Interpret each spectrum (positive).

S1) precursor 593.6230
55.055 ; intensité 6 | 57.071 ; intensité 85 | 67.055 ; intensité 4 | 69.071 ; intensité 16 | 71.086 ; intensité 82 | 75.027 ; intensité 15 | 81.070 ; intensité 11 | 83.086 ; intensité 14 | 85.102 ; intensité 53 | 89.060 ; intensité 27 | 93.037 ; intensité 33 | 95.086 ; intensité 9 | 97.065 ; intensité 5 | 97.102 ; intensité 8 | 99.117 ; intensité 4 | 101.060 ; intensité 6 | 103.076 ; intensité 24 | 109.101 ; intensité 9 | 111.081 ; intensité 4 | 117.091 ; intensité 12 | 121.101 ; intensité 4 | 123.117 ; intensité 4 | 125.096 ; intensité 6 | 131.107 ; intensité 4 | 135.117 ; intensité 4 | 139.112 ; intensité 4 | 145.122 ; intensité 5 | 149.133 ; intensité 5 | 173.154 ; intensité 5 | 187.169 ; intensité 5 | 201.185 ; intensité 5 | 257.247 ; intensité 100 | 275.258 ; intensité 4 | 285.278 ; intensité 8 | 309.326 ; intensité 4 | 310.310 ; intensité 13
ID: Composition C40H81O2+; not identified further. Likely class: Fatty Acyls. tR 1700 s.

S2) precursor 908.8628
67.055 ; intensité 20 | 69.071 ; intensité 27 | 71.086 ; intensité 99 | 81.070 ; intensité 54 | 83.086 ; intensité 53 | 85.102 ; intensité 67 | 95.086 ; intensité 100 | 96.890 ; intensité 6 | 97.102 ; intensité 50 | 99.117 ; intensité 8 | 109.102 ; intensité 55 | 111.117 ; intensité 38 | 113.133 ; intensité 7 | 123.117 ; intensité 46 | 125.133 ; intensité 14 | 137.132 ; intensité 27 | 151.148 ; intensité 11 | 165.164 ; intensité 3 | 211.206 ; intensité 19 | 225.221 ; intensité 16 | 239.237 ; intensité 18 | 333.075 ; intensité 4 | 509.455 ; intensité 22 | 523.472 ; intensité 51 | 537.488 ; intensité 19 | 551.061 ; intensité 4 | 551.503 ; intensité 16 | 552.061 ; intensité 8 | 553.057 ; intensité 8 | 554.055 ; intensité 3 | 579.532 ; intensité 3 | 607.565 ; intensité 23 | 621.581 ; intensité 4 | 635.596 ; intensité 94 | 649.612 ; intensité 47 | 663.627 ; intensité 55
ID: [M+NH4]+ of TG 54:0, C57H110O6 (rule-based lipid annotation). Only the total of carbons and double bonds is known. tR 1700 s.

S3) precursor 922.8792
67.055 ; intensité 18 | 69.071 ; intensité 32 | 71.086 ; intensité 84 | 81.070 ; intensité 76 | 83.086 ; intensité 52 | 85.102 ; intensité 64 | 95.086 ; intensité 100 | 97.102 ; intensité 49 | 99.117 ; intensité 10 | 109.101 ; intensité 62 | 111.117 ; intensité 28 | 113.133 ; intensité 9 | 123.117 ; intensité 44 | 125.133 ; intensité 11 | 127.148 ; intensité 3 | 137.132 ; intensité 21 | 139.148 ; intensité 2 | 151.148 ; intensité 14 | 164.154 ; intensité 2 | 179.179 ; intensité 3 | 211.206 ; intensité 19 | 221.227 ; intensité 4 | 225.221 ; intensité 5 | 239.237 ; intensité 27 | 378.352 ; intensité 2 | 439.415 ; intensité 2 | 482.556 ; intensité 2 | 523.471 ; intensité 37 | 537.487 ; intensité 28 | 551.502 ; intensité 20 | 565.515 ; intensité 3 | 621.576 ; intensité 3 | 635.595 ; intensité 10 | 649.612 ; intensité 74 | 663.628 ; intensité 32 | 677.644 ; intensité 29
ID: Assigned ions: 95.086 C7H11+, 71.086 C5H11+. Level 3: TG 55:0 | C58H112O6 | [M+NH4]+. Only the total of carbons and double bonds is known. tR 1713 s.

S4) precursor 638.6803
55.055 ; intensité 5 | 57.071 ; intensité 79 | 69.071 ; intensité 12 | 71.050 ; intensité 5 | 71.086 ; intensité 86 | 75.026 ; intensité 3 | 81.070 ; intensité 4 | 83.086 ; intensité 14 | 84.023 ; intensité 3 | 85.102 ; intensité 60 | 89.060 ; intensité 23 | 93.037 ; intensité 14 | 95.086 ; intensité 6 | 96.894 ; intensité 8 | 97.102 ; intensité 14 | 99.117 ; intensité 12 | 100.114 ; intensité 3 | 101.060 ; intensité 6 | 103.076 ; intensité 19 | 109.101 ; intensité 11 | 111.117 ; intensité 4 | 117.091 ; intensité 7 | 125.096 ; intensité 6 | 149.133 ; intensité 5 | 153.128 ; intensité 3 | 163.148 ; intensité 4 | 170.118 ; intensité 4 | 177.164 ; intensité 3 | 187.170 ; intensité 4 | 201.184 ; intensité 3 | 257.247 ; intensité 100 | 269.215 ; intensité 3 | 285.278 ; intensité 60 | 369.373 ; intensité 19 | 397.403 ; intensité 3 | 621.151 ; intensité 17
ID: Likely formula C42H84O2 ([M+NH4]+, ion C42H88NO2+). tR 1733 s.

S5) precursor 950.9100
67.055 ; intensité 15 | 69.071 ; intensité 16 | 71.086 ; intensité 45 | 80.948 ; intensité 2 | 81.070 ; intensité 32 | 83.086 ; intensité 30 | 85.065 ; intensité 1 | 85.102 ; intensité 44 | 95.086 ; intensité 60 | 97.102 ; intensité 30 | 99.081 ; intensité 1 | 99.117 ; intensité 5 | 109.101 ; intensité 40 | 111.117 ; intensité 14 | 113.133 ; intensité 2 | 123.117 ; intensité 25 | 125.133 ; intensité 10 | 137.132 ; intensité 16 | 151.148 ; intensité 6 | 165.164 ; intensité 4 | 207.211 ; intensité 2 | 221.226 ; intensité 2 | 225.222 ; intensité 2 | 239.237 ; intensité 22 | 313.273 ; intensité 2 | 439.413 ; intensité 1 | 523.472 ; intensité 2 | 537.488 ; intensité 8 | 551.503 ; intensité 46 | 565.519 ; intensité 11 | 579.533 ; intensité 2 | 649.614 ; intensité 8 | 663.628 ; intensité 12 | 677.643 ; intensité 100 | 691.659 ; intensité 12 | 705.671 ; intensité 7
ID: Fragment formulas: 551.503 C35H67O4+, 109.101 C8H13+, 95.086 C7H11+, 85.102 C6H13+, 81.070 C6H9+, 71.086 C5H11+. [M+NH4]+ of TG 57:0, C60H116O6 (rule-based lipid annotation). Sum composition; the individual chains are not resolved. tR 1743 s.

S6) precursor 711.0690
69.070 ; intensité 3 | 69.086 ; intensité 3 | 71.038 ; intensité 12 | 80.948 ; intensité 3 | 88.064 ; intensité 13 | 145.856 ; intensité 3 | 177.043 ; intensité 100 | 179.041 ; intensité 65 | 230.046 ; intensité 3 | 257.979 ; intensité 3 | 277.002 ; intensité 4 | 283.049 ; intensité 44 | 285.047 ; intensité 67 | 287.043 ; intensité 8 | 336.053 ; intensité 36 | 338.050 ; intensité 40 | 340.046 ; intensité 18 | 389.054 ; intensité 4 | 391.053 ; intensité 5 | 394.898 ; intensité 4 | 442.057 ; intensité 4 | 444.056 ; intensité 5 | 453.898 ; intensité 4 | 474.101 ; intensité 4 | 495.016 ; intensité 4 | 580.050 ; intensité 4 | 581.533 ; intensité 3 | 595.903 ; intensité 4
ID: Unassigned. tR 1746 s.

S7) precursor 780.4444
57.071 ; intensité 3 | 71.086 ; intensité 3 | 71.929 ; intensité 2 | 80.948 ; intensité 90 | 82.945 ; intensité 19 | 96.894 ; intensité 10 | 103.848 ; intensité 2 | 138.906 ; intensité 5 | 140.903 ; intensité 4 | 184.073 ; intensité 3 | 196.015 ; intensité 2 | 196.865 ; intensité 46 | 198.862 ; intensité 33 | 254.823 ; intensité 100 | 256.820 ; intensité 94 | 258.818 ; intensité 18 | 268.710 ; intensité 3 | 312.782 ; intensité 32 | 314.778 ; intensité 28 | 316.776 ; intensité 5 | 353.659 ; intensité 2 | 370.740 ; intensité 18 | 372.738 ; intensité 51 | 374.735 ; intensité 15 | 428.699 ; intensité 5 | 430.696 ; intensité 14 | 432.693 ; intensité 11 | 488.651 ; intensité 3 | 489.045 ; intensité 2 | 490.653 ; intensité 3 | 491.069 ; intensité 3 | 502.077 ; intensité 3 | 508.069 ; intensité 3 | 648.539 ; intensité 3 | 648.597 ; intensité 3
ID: No annotation. tR 1750 s.

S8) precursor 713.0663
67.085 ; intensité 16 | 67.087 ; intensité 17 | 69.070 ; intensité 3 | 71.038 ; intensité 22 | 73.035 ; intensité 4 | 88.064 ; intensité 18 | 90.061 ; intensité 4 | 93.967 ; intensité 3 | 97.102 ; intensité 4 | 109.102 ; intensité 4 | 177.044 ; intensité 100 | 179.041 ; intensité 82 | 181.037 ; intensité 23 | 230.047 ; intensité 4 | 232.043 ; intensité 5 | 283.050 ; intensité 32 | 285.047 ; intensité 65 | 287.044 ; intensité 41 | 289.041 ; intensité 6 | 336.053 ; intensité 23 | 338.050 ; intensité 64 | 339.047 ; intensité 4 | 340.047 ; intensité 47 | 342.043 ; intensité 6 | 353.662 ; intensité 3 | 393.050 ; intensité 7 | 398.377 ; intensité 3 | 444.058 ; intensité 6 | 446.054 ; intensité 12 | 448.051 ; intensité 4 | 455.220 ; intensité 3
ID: Unknown. tR 1772 s.

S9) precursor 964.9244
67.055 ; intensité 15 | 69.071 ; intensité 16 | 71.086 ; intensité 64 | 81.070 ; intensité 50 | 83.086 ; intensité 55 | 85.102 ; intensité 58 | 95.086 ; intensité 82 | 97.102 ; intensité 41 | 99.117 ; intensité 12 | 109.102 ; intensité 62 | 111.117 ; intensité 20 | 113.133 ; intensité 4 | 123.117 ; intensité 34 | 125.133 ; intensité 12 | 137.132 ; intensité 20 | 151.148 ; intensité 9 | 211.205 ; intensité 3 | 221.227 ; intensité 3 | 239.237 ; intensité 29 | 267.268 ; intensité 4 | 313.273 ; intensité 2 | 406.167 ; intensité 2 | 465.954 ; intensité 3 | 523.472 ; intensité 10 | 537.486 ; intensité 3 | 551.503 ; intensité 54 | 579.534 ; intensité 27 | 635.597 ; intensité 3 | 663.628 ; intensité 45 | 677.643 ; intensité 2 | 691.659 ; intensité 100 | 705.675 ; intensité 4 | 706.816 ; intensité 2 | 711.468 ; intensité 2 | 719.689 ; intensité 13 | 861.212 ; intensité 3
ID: Peaks explained: 109.102 C8H13+, 95.086 C7H11+, 85.102 C6H13+, 71.086 C5H11+. [M+NH4]+ of TG 58:0, C61H118O6 (rule-based lipid annotation). tR 1783 s.

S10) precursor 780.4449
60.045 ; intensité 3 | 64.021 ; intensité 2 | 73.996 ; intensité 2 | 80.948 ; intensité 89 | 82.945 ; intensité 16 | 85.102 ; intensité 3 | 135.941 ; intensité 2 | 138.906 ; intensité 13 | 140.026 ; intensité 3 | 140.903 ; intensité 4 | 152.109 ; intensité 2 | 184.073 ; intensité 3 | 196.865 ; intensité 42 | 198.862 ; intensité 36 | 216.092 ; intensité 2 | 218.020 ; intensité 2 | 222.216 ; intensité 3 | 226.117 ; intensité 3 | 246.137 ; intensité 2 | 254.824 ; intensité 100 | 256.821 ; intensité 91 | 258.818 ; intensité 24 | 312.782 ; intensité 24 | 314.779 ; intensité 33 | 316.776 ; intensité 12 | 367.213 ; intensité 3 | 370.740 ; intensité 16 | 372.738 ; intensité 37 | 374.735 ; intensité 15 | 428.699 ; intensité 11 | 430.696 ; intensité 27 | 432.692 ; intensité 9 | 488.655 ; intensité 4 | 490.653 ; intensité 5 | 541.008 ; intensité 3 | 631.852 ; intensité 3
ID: Not annotated. tR 1823 s.

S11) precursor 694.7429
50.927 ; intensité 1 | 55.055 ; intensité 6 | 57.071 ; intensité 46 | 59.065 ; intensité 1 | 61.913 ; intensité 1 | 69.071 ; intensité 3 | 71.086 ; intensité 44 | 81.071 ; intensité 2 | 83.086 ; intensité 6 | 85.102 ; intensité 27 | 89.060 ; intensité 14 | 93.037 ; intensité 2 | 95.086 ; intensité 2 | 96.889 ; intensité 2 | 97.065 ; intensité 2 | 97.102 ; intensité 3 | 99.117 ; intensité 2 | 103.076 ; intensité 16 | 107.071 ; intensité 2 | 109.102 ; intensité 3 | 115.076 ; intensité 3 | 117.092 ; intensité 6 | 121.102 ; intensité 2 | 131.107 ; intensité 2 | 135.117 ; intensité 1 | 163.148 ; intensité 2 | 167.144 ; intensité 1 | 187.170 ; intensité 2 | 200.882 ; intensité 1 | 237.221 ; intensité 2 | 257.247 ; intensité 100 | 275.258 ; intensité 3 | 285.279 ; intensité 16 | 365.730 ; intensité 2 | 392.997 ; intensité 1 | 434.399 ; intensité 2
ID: Likely formula C46H92O2 ([M+NH4]+, ion C46H96NO2+). Likely class: Fatty Acyls. tR 1832 s.
Possible structures for C46H92O2 [M+NH4]+ (probability): CCCCCCCCCCCCCCCC(=O)OCC(CCCCCCCCCCCCCC)CCCCCCCCCCCCCC (in silico), p=7%; Triacontyl palmitate, CCCCCCCCCCCCCCCCCCCCCCCCCCCCCCOC(=O)CCCCCCCCCCCCCCC, p=7%; other, p=86%

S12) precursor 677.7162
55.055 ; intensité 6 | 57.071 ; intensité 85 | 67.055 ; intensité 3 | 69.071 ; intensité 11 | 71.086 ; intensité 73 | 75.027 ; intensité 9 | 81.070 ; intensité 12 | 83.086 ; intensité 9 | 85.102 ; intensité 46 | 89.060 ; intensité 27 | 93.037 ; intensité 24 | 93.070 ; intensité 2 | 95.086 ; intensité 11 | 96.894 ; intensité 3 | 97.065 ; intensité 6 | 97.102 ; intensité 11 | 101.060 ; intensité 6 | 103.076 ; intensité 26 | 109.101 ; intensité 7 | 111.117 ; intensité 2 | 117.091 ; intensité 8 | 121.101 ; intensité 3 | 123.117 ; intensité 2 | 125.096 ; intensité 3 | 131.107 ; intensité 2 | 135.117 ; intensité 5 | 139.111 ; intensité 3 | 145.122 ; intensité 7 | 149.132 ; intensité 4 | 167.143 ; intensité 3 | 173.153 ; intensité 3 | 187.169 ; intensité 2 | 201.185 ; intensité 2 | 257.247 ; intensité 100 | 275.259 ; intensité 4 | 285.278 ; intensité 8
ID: Composition C46H93O2+; not identified further. Likely class: Fatty Acyls. tR 1832 s.

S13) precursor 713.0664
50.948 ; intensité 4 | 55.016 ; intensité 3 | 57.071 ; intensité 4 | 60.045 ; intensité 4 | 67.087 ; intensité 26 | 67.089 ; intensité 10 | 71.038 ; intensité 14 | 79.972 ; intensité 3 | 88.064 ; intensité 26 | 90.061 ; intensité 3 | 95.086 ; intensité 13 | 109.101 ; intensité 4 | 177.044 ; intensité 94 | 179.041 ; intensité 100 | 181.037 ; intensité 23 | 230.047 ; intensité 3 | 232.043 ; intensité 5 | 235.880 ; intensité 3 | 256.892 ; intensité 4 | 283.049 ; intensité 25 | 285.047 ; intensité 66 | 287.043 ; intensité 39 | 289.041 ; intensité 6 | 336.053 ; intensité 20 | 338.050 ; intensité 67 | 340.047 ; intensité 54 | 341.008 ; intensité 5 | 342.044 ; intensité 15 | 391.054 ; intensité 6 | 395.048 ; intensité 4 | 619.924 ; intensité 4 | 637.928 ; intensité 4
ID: No confident match or formula. tR 1838 s.

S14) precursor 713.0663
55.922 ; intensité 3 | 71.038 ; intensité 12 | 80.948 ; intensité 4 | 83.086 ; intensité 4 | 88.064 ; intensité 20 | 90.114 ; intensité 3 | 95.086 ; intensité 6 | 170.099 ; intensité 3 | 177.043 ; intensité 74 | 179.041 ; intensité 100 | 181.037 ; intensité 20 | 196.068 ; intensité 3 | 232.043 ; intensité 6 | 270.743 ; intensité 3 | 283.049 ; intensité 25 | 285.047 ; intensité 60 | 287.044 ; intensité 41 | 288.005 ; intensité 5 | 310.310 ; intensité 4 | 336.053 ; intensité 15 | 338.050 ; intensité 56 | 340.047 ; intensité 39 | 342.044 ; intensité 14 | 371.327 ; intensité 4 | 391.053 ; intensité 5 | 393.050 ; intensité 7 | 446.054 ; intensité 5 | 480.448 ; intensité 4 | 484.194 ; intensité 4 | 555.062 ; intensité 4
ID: Unknown. tR 1905 s.

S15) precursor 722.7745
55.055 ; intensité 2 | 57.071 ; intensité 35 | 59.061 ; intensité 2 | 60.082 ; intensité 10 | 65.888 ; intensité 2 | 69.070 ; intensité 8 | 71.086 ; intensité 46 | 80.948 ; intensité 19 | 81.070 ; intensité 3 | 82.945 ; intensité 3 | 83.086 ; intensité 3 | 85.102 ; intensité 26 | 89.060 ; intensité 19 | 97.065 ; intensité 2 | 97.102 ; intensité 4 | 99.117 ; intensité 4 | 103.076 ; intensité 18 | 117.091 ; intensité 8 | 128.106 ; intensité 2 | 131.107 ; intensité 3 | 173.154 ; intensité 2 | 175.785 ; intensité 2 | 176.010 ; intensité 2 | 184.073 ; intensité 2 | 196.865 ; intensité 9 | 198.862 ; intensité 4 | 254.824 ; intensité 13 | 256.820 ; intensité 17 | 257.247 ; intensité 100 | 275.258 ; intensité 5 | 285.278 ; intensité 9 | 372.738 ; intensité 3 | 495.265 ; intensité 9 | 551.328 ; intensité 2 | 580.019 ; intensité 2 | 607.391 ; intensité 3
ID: Peaks explained: 257.247 C16H33O2+, 71.086 C5H11+, 57.071 C4H9+. Likely formula C48H96O2 ([M+NH4]+, ion C48H100NO2+). tR 1908 s.

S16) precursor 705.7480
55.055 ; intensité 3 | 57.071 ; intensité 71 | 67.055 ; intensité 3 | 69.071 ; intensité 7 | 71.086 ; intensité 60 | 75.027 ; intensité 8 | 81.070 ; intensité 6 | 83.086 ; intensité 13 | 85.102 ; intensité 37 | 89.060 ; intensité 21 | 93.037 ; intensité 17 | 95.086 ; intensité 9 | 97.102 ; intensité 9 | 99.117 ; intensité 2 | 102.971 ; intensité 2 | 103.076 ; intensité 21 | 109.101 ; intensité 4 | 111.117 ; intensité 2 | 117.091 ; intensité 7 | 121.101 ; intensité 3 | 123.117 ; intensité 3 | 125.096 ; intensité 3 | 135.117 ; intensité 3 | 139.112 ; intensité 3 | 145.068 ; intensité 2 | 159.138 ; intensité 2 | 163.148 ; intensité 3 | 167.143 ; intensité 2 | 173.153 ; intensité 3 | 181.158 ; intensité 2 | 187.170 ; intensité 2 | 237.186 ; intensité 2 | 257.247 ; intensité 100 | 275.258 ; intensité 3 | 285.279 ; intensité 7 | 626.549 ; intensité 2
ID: Composition C48H97O2+; not identified further. tR 1909 s.

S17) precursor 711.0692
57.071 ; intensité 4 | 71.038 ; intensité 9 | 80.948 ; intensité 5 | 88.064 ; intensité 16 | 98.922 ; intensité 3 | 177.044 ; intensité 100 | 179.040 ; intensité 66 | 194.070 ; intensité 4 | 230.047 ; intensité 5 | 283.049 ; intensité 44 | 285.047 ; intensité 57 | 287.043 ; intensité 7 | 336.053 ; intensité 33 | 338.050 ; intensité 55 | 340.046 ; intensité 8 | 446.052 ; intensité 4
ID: Not annotated. tR 1911 s.

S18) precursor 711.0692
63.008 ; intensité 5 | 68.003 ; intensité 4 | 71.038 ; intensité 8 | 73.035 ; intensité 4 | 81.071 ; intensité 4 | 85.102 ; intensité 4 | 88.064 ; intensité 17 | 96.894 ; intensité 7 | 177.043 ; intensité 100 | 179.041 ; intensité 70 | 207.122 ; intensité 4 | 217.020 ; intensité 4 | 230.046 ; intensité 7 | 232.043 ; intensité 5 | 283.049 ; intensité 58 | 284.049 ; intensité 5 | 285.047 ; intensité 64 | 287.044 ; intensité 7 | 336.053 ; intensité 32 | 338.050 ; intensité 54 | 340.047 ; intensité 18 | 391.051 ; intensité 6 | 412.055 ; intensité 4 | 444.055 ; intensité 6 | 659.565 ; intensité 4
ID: No annotation. tR 1944 s.

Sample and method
Species named by the depositors: Bathymodiolus antarcticus|1684310
Acquired on: Q Exactive
Study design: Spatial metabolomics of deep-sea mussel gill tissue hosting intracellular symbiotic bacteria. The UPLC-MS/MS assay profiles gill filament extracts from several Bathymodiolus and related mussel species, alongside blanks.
Preparation in this study: Gill filament tissue extracts analysed by UPLC-MS/MS on a Q Exactive.
Material: gill filament
Study: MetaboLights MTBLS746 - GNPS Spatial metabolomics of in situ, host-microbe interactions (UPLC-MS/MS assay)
